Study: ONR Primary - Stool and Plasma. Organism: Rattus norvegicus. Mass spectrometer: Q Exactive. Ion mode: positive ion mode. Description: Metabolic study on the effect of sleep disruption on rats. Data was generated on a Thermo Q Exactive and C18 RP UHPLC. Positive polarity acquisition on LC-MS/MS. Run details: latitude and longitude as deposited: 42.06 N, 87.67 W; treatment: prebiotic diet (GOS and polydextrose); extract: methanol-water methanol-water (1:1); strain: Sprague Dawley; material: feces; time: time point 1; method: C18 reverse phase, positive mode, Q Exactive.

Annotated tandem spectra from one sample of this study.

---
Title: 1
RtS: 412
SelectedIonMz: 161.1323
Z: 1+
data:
  161.1325: 100  # precursor
  119.0858: 46  # C9H11+ loss of C3H6
  105.0703: 39  # C8H9+ loss of C4H8
  133.1011: 28  # C10H13+ loss of C2H4
  81.0706: 11  # C6H9+ loss of C6H8
  91.0550: 10  # C7H7+ loss of C5H10
  93.0704: 10  # C7H9+ loss of C5H8
  111.9686: 9
  67.0549: 6  # C5H7+ loss of C7H10
  95.0858: 5  # C7H11+ loss of C5H6
  119.9579: 4
  129.9789: 4
  121.0940: 4
  117.0707: 4  # C9H9+ loss of C3H8
  84.9158: 4
  78.8935: 3
Call: Composition C12H17+; not identified further. Confidence 0.99.

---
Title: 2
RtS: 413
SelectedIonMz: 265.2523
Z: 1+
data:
  265.2525: 100  # precursor
  95.0861: 54  # C7H11+ loss of C11H22O
  69.0707: 52  # C5H9+ loss of C13H24O
  83.0861: 50  # C6H11+ loss of C12H22O
  81.0705: 50  # C6H9+ loss of C12H24O
  97.1016: 47  # C7H13+ loss of C11H20O
  247.2418: 47  # C18H31+ loss of H2O
  135.1167: 36  # C10H15+ loss of C8H18O
  109.1016: 32  # C8H13+ loss of C10H20O
  121.1014: 30  # C9H13+ loss of C9H20O
  149.1326: 25  # C11H17+ loss of C7H16O
  67.0550: 25  # C5H7+ loss of C13H26O
  55.0551: 24  # C4H7+
  57.0706: 21  # C4H9+
  111.1172: 21  # C8H15+ loss of C10H18O
  71.0863: 16  # C5H11+ loss of C13H22O
  93.0703: 16  # C7H9+ loss of C11H24O
  107.0858: 15  # C8H11+ loss of C10H22O
  123.1169: 15  # C9H15+ loss of C9H18O
  163.1481: 14  # C12H19+ loss of C6H14O
  177.1637: 10  # C13H21+ loss of C5H12O
  191.1794: 9  # C14H23+ loss of C4H10O
  151.1479: 9  # C11H19+ loss of C7H14O
  137.1321: 8  # C10H17+ loss of C8H16O
  85.1019: 8  # C6H13+ loss of C12H20O
  97.0652: 7  # C6H9O+ loss of C12H24
  99.0808: 7  # C6H11O+ loss of C12H22
  71.0498: 6  # C4H7O+ loss of C14H26
  111.0807: 6  # C7H11O+ loss of C11H22
  125.1325: 5  # C9H17+ loss of C9H16O
  79.0548: 5  # C6H7+ loss of C12H26O
  165.1634: 5  # C12H21+ loss of C6H12O
  113.0960: 4
  57.0343: 4  # C3H5O+
  85.0652: 4  # C5H9O+ loss of C13H24
  125.0969: 3  # C8H13O+ loss of C10H20
Call: Lipid FA 18:1 (C18H34O2, [M+H-H2O]+), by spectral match. (fatty acid)

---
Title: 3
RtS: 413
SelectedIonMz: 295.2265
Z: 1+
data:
  295.2265: 100  # precursor
  277.2161: 78  # C18H29O2+ loss of H2O
  95.0859: 22  # C7H11+
  81.0705: 20  # C6H9+
  71.0862: 20  # C5H11+
  93.0705: 19  # C7H9+
  151.1118: 19  # C10H15O+ loss of C8H16O2
  99.0811: 16  # C6H11O+ loss of C12H20O2
  137.0961: 15  # C9H13O+ loss of C9H18O2
  147.1168: 13  # C11H15+ loss of C7H16O3
  67.0549: 13  # C5H7+
  109.1015: 12  # C8H13+ loss of C10H18O3
  121.1015: 12  # C9H13+ loss of C9H18O3
  79.0549: 12  # C6H7+
  95.0499: 11  # C6H7O+
  133.1012: 10  # C10H13+ loss of C8H18O3
  119.0858: 9  # C9H11+ loss of C9H20O3
  107.0858: 9  # C8H11+ loss of C10H20O3
  83.0860: 8  # C6H11+
  278.2200: 8
  135.1169: 8  # C10H15+ loss of C8H16O3
  69.0704: 7  # C5H9+
  221.1531: 7  # C14H21O2+ loss of C4H10O
  105.0703: 7  # C8H9+ loss of C10H22O3
  139.1119: 7  # C9H15O+ loss of C9H16O2
  161.1328: 7  # C12H17+ loss of C6H14O3
  97.1016: 6  # C7H13+ loss of C11H18O3
  97.0653: 6  # C6H9O+ loss of C12H22O2
  83.0498: 6  # C5H7O+
  91.0546: 6  # C7H7+
  55.0550: 5  # C4H7+
  85.0654: 5  # C5H9O+
  131.0856: 5  # C10H11+ loss of C8H20O3
  81.0342: 5  # C5H5O+
  179.1426: 4  # C12H19O+ loss of C6H12O2
  69.0340: 4  # C4H5O+
Call: Composition C18H31O3+; not identified further. Confidence 1.00.

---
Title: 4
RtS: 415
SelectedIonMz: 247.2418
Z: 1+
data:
  247.2420: 100  # precursor
  121.1014: 52  # C9H13+ loss of C9H18
  135.1169: 49  # C10H15+ loss of C8H16
  95.0860: 36  # C7H11+ loss of C11H20
  149.1325: 35  # C11H17+ loss of C7H14
  81.0705: 32  # C6H9+ loss of C12H22
  107.0859: 32  # C8H11+ loss of C10H20
  93.0704: 30  # C7H9+ loss of C11H22
  163.1481: 28  # C12H19+ loss of C6H12
  109.1015: 23  # C8H13+ loss of C10H18
  67.0549: 19  # C5H7+ loss of C13H24
  177.1638: 18  # C13H21+ loss of C5H10
  79.0548: 14  # C6H7+ loss of C12H24
  69.0706: 13  # C5H9+ loss of C13H22
  191.1793: 11  # C14H23+ loss of C4H8
  123.1170: 11  # C9H15+ loss of C9H16
  83.0861: 11  # C6H11+ loss of C12H20
  124.0871: 10
  57.0707: 7  # C4H9+ loss of C14H22
  55.0550: 7  # C4H7+ loss of C14H24
  97.1017: 6  # C7H13+ loss of C11H18
  151.1481: 6  # C11H19+ loss of C7H12
  137.1324: 5  # C10H17+ loss of C8H14
  165.1638: 5  # C12H21+ loss of C6H10
  71.0862: 4  # C5H11+ loss of C13H20
  205.1951: 4  # C15H25+ loss of C3H6
  85.1017: 2
  111.1174: 2
  179.1792: 2
  122.1049: 2
  150.1360: 2
  136.1202: 2
  91.0547: 1
  108.0892: 1
  94.0737: 1
  105.0701: 1
Call: Composition C18H31+; not identified further. Confidence 1.00.

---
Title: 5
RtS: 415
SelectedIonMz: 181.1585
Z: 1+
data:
  181.1587: 100  # precursor
  163.1482: 84  # C12H19+ loss of H2O
  83.0861: 67  # C6H11+ loss of C6H10O
  69.0706: 46  # C5H9+ loss of C7H12O
  107.0859: 43  # C8H11+ loss of C4H10O
  55.0551: 43  # C4H7+ loss of C8H14O
  81.0705: 41  # C6H9+ loss of C6H12O
  97.1016: 36  # C7H13+ loss of C5H8O
  95.0860: 33  # C7H11+ loss of C5H10O
  121.1013: 32  # C9H13+ loss of C3H8O
  116.9721: 30
  93.0704: 24  # C7H9+ loss of C5H12O
  140.0682: 23
  109.1017: 20  # C8H13+ loss of C4H8O
  97.0654: 18  # C6H9O+ loss of C6H12
  111.0807: 17  # C7H11O+ loss of C5H10
  71.0499: 15  # C4H7O+ loss of C8H14
  83.0500: 14  # C5H7O+ loss of C7H14
  67.0550: 14  # C5H7+ loss of C7H14O
  56.9656: 14
  123.1169: 13  # C9H15+ loss of C3H6O
  125.0961: 13  # C8H13O+ loss of C4H8
  85.0654: 13  # C5H9O+ loss of C7H12
  139.9881: 12
  135.1171: 12  # C10H15+ loss of C2H6O
  57.0343: 8  # C3H5O+ loss of C9H16
  137.1323: 7  # C10H17+ loss of C2H4O
  57.0706: 7  # C4H9+ loss of C8H12O
  79.0548: 7  # C6H7+ loss of C6H14O
  111.1170: 5  # C8H15+ loss of C4H6O
  164.1521: 4
  99.0812: 4  # C6H11O+ loss of C6H10
  139.1120: 4  # C9H15O+ loss of C3H6
  74.0971: 3
  122.1055: 3
  91.0545: 3
Call: Composition C12H21O+; not identified further. Confidence 1.00.

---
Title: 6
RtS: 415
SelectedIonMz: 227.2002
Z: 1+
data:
  69.0706: 100  # C5H9+ loss of C9H18O2
  191.1794: 75  # C14H23+ loss of 2 H2O
  135.1169: 73
  83.0862: 69  # C6H11+ loss of C8H16O2
  57.0707: 64  # C4H9+ loss of C10H18O2
  95.0860: 62  # C7H11+ loss of C7H16O2
  81.0705: 62  # C6H9+ loss of C8H18O2
  97.1018: 53  # C7H13+ loss of C7H14O2
  121.1014: 51  # C9H13+ loss of C5H14O2
  109.1018: 43  # C8H13+ loss of C6H14O2
  55.0551: 42  # C4H7+ loss of C10H20O2
  209.1907: 40  # C14H25O+ loss of H2O
  71.0863: 37  # C5H11+ loss of C9H16O2
  149.1322: 37  # C11H17+ loss of C3H10O2
  93.0705: 32  # C7H9+ loss of C7H18O2
  97.0654: 29  # C6H9O+ loss of C8H18O
  107.0859: 28  # C8H11+ loss of C6H16O2
  139.1116: 27  # C9H15O+ loss of C5H12O
  85.1017: 26  # C6H13+ loss of C8H14O2
  111.0808: 25  # C7H11O+ loss of C7H16O
  111.1172: 23  # C8H15+ loss of C6H12O2
  153.1273: 22  # C10H17O+ loss of C4H10O
  67.0550: 21  # C5H7+ loss of C9H20O2
  125.0963: 20  # C8H13O+ loss of C6H14O
  85.0654: 13  # C5H9O+ loss of C9H18O
  90.9770: 13
  115.0756: 12  # C6H11O2+ loss of C8H16
  79.0551: 12  # C6H7+ loss of C8H20O2
  123.1173: 11  # C9H15+ loss of C5H12O2
  167.1437: 8  # C11H19O+ loss of C3H8O
  151.1488: 7  # C11H19+ loss of C3H8O2
  73.0654: 7  # C4H9O+ loss of C10H18O
  76.9951: 7
  59.0499: 6  # C3H7O+ loss of C11H20O
  96.0272: 6
  61.9942: 6
Call: Composition C14H27O2+; not identified further. Confidence 1.00.

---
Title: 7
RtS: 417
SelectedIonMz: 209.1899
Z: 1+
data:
  209.1900: 100  # precursor
  69.0706: 82  # C5H9+ loss of C9H16O
  191.1795: 72  # C14H23+ loss of H2O
  95.0861: 52  # C7H11+ loss of C7H14O
  135.1169: 48  # C10H15+ loss of C4H10O
  109.1015: 42  # C8H13+ loss of C6H12O
  81.0705: 41  # C6H9+ loss of C8H16O
  121.1014: 38  # C9H13+ loss of C5H12O
  83.0861: 37  # C6H11+ loss of C8H14O
  107.0859: 29  # C8H11+ loss of C6H14O
  97.1016: 29  # C7H13+ loss of C7H12O
  55.0550: 25  # C4H7+ loss of C10H18O
  93.0704: 22  # C7H9+ loss of C7H16O
  97.0653: 22  # C6H9O+ loss of C8H16
  149.1325: 18  # C11H17+ loss of C3H8O
  67.0549: 17  # C5H7+ loss of C9H18O
  111.1172: 15  # C8H15+ loss of C6H10O
  123.1169: 14  # C9H15+ loss of C5H10O
  57.0707: 14  # C4H9+ loss of C10H16O
  125.0961: 12  # C8H13O+ loss of C6H12
  56.9656: 11
  83.0497: 10  # C5H7O+ loss of C9H18
  99.0807: 10  # C6H11O+ loss of C8H14
  111.0806: 10  # C7H11O+ loss of C7H14
  71.0499: 8  # C4H7O+ loss of C10H18
  85.0652: 8  # C5H9O+ loss of C9H16
  57.0343: 8  # C3H5O+ loss of C11H20
  139.1116: 8  # C9H15O+ loss of C5H10
  71.0862: 8  # C5H11+ loss of C9H14O
  153.1271: 7  # C10H17O+ loss of C4H8
  79.0548: 7  # C6H7+ loss of C8H18O
  117.9598: 6
  192.1828: 6
  125.1325: 5  # C9H17+ loss of C5H8O
  85.1017: 5  # C6H13+ loss of C8H12O
  163.1483: 3  # C12H19+ loss of C2H6O
Call: Composition C14H25O+; not identified further. Class: Fatty Acyls. Confidence 1.00.

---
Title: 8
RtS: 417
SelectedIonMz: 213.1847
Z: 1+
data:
  177.1638: 100  # C13H21+ loss of 2 H2O
  69.0706: 89  # C5H9+ loss of C8H16O2
  97.1016: 78  # C7H13+ loss of C6H12O2
  83.0861: 78  # C6H11+ loss of C7H14O2
  95.0860: 75  # C7H11+ loss of C6H14O2
  121.1014: 64
  81.0705: 56  # C6H9+ loss of C7H16O2
  107.0860: 52  # C8H11+ loss of C5H14O2
  57.0707: 51  # C4H9+ loss of C9H16O2
  135.1168: 44  # C10H15+ loss of C3H10O2
  55.0550: 42  # C4H7+ loss of C9H18O2
  195.1743: 37  # C13H23O+ loss of H2O
  71.0862: 32  # C5H11+ loss of C8H14O2
  93.0704: 31  # C7H9+ loss of C6H16O2
  139.1116: 30  # C9H15O+ loss of C4H10O
  97.0650: 28  # C6H9O+ loss of C7H16O
  125.0963: 27  # C8H13O+ loss of C5H12O
  109.1018: 27  # C8H13+ loss of C5H12O2
  111.0809: 26  # C7H11O+ loss of C6H14O
  111.1171: 24  # C8H15+ loss of C5H10O2
  85.1019: 18  # C6H13+ loss of C7H12O2
  67.0550: 16  # C5H7+ loss of C8H18O2
  123.1170: 12  # C9H15+ loss of C4H10O2
  115.0757: 11  # C6H11O2+ loss of C7H14
  153.1273: 11  # C10H17O+ loss of C3H8O
  85.0654: 10  # C5H9O+ loss of C8H16O
  79.0548: 10  # C6H7+ loss of C7H18O2
  99.0808: 9  # C6H11O+ loss of C7H14O
  83.0497: 7  # C5H7O+ loss of C8H18O
  113.0962: 7  # C7H13O+ loss of C6H12O
  153.1635: 7  # C11H21+ loss of C2H4O2
  178.1667: 7
  71.0497: 6  # C4H7O+ loss of C9H18O
  129.0912: 6  # C7H13O2+ loss of C6H12
  57.0343: 6  # C3H5O+ loss of C10H20O
  88.0762: 5
Call: Composition C13H25O2+; not identified further. Confidence 1.00.
Structure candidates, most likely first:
  13-Hydroxytridecanoic acid, O=C(O)CCCCCCCCCCCCO as [M+H-H2O]+, p=0.04
  delta-Tridecalactone, CCCCCCCCC1CCCC(=O)O1 as [M+H]+, p=0.04
  8-hydroxytridecanoic acid, CCCCCC(O)CCCCCCC(=O)O as [M+H-H2O]+, p=0.03
  none of these, p=0.89

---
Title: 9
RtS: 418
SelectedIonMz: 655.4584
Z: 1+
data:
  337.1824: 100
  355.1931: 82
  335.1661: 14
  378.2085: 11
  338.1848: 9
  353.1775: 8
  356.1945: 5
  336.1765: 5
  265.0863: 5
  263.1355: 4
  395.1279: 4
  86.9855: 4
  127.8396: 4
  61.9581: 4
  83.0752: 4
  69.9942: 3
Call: No confident match or formula.

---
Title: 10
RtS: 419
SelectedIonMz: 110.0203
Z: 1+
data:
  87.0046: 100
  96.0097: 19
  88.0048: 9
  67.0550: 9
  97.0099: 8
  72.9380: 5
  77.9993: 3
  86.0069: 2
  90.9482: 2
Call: No annotation.

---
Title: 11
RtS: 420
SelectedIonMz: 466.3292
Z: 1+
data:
  294.3153: 100  # C20H40N+ loss of C3H9O6P
  312.3257: 42  # C20H42NO+ loss of C3H7O5P
  466.3275: 20  # precursor
  84.0814: 14  # C5H10N+
  448.3182: 13  # C23H47NO5P+ loss of H2O
  295.3194: 11
  176.1849: 6
  297.1398: 6
  71.8898: 5
Call: C23H49NO6P+; most likely C23H48NO6P as [M+H]+. No structure assigned. Class: Glycerophospholipids. Confidence 0.95.
Structure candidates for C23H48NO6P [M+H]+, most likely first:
  CCCCCCCCC=CCCCCCCCCNCCOP(=O)(O)OCC(O)CO (in silico), p=0.09
  none of these, p=0.91

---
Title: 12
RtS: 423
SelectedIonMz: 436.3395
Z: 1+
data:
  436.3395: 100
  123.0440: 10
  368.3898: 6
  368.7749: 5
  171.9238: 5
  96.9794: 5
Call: No annotation.

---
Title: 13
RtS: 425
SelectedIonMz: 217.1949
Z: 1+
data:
  217.1949: 100  # precursor
  161.1326: 39  # C12H17+ loss of C4H8
  109.1013: 33  # C8H13+ loss of C8H12
  147.1168: 31  # C11H15+ loss of C5H10
  95.0859: 26  # C7H11+ loss of C9H14
  119.0856: 24  # C9H11+ loss of C7H14
  121.1015: 20  # C9H13+ loss of C7H12
  107.0858: 19  # C8H11+ loss of C8H14
  133.1012: 19  # C10H13+ loss of C6H12
  123.1167: 16  # C9H15+ loss of C7H10
  81.0705: 14  # C6H9+ loss of C10H16
  105.0702: 14  # C8H9+ loss of C8H16
  175.1481: 14  # C13H19+ loss of C3H6
  135.1168: 12  # C10H15+ loss of C6H10
  80.9485: 10
  159.1163: 8  # C12H15+ loss of C4H10
  199.1482: 8
  189.1641: 8  # C14H21+ loss of C2H4
  93.0702: 7  # C7H9+ loss of C9H16
  91.0549: 5  # C7H7+ loss of C9H18
  69.0706: 5  # C5H9+ loss of C11H16
  55.0551: 4  # C4H7+ loss of C12H18
  159.0208: 4
  110.1048: 4
Call: Composition C16H25+; not identified further. Confidence 1.00.

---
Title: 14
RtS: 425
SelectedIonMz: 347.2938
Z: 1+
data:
  123.0443: 100  # C7H7O2+
  347.2947: 15  # precursor
  57.0707: 4
  124.0478: 3
  137.0597: 3
  71.0862: 3
  69.0706: 2
Call: Composition C23H39O2+; not identified further. Confidence 0.99.
Structure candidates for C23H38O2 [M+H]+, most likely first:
  2-heptadecylcyclohexa-2,5-diene-1,4-dione, CCCCCCCCCCCCCCCCCC1=CC(=O)C=CC1=O, p=0.28
  4-[(Z)-heptadec-10-enyl]benzene-1,2-diol, CCCCCCC=CCCCCCCCCCc1ccc(O)c(O)c1, p=0.09
  heptadecenylresorcinol, CCCCCCCCCCCCCCCC=Cc1c(O)cccc1O, p=0.03
  none of these, p=0.60

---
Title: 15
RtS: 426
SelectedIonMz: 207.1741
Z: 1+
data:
  149.1325: 100  # C11H17+ loss of C3H6O
  189.1639: 49  # C14H21+ loss of H2O
  207.1747: 44  # precursor
  115.9644: 27
  95.0860: 25  # C7H11+ loss of C7H12O
  147.1169: 20  # C11H15+ loss of C3H8O
  133.1012: 19  # C10H13+ loss of C4H10O
  119.0857: 19  # C9H11+ loss of C5H12O
  107.0860: 17  # C8H11+ loss of C6H12O
  93.0704: 16  # C7H9+ loss of C7H14O
  109.1018: 16  # C8H13+ loss of C6H10O
  81.0704: 16  # C6H9+ loss of C8H14O
  105.0701: 15  # C8H9+ loss of C6H14O
  133.9745: 14
  121.1015: 12  # C9H13+ loss of C5H10O
  161.1326: 9  # C12H17+ loss of C2H6O
  143.9972: 6
  184.0028: 6
  150.1356: 5
  84.9602: 5
  165.1140: 4
  111.0805: 4  # C7H11O+ loss of C7H12
  135.1171: 4  # C10H15+ loss of C4H8O
  69.0707: 4
  148.1200: 3
  55.0550: 3
  96.0898: 3
  91.0547: 3
  123.1171: 3
  83.0863: 2
  120.9417: 2
  146.1098: 2
  67.0549: 2
  106.0657: 2
  64.9535: 2
Call: Composition C14H23O+; not identified further. Confidence 1.00.
Structure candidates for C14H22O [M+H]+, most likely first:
  alpha-Irone, CC(=O)C=CC1C(C)=CCC(C)C1(C)C, p=0.10
  none of these, p=0.90

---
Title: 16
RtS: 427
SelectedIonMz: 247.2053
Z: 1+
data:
  229.1950: 100  # C17H25+ loss of H2O
  124.0871: 77
  247.2057: 53  # precursor
  189.1642: 18  # C14H21+ loss of C3H6O
  95.0860: 16  # C7H11+ loss of C10H16O
  173.1322: 15  # C13H17+ loss of C4H10O
  107.0860: 13  # C8H11+ loss of C9H16O
  133.1011: 13  # C10H13+ loss of C7H14O
  121.1014: 12  # C9H13+ loss of C8H14O
  159.1169: 10  # C12H15+ loss of C5H12O
  135.1167: 9  # C10H15+ loss of C7H12O
  109.1015: 8  # C8H13+ loss of C9H14O
  81.0706: 7  # C6H9+ loss of C11H18O
  230.1986: 7
  119.0858: 7  # C9H11+ loss of C8H16O
  147.1166: 7  # C11H15+ loss of C6H12O
  105.0700: 7  # C8H9+ loss of C9H18O
  187.1478: 6  # C14H19+ loss of C3H8O
  93.0704: 6  # C7H9+ loss of C10H18O
  134.1051: 5
  148.1195: 4
  162.1351: 4
  203.1790: 4
  123.1172: 3
  145.1005: 3
  91.0552: 3
  165.1139: 3
  227.0695: 3
  79.0547: 3
  125.0900: 3
  120.0893: 3
  230.1388: 3
  201.1643: 3
  95.0911: 3
  108.0897: 3
  151.1118: 2
Call: Composition C17H27O+; not identified further. Confidence 1.00.
Structure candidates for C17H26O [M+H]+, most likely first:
  CC(=O)CC1(C)C2CC3(CC=C2C)C(C)CCC13, p=0.13
  CCC=CCC=CCC=CCC=CCCC(C)=O (in silico), p=0.03
  none of these, p=0.84

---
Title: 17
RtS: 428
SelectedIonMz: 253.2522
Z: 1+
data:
  71.0862: 100  # C5H11+ loss of C12H22O
  57.0707: 91  # C4H9+ loss of C13H24O
  141.1273: 71  # C9H17O+ loss of C8H16
  81.0705: 66  # C6H9+ loss of C11H24O
  123.1170: 40  # C9H15+ loss of C8H18O
  95.0860: 33  # C7H11+ loss of C10H22O
  109.1015: 32  # C8H13+ loss of C9H20O
  67.0549: 30  # C5H7+ loss of C12H26O
  253.2524: 29  # precursor
  97.1016: 18  # C7H13+ loss of C10H20O
  69.0706: 15  # C5H9+ loss of C12H24O
  83.0861: 13  # C6H11+ loss of C11H22O
  55.0550: 11  # C4H7+ loss of C13H26O
  235.2420: 10  # C17H31+ loss of H2O
  111.1171: 9  # C8H15+ loss of C9H18O
  73.0654: 9  # C4H9O+ loss of C13H24
  137.1324: 6  # C10H17+ loss of C7H16O
  169.1586: 5  # C11H21O+ loss of C6H12
  142.1306: 4
  85.0653: 4
  71.0499: 3
  151.1478: 3
  125.1326: 2
  124.1199: 2
  165.1639: 2
  85.1018: 2
Call: Composition C17H33O+; not identified further. Class: Fatty Acyls. Confidence 1.00.

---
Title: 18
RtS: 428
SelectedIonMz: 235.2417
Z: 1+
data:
  95.0861: 100  # C7H11+ loss of C10H20
  81.0705: 88  # C6H9+ loss of C11H22
  109.1016: 74  # C8H13+ loss of C9H18
  67.0550: 57  # C5H7+ loss of C12H24
  123.1171: 52  # C9H15+ loss of C8H16
  235.2420: 41  # precursor
  83.0862: 13  # C6H11+ loss of C11H20
  137.1324: 11  # C10H17+ loss of C7H14
  69.0706: 11  # C5H9+ loss of C12H22
  55.0550: 8  # C4H7+ loss of C13H24
  179.1793: 7  # C13H23+ loss of C4H8
  97.1017: 7  # C7H13+ loss of C10H18
  57.0707: 6  # C4H9+ loss of C13H22
  71.0862: 6  # C5H11+ loss of C12H20
  151.1482: 4  # C11H19+ loss of C6H12
  159.1037: 4
  135.1168: 4
  110.1045: 4
  147.1184: 4
  192.0259: 3
  139.9701: 3
  150.9197: 3
Call: Composition C17H31+; not identified further. Confidence 1.00.
Structure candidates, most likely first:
  heptadeca-8,10-dien-7-ol, CCCCCCC=CC=CC(O)CCCCCC as [M+H-H2O]+, p=0.12
  heptadeca-9,11-dien-8-ol, CCCCCC=CC=CC(O)CCCCCCC as [M+H-H2O]+, p=0.12
  heptadeca-7,9-dien-6-ol, CCCCCCCC=CC=CC(O)CCCCC as [M+H-H2O]+, p=0.12
  3Z,6Z,9Z-Heptadecatriene, CCC=CCC=CCC=CCCCCCCC as [M+H]+, p=0.08
  none of these, p=0.56
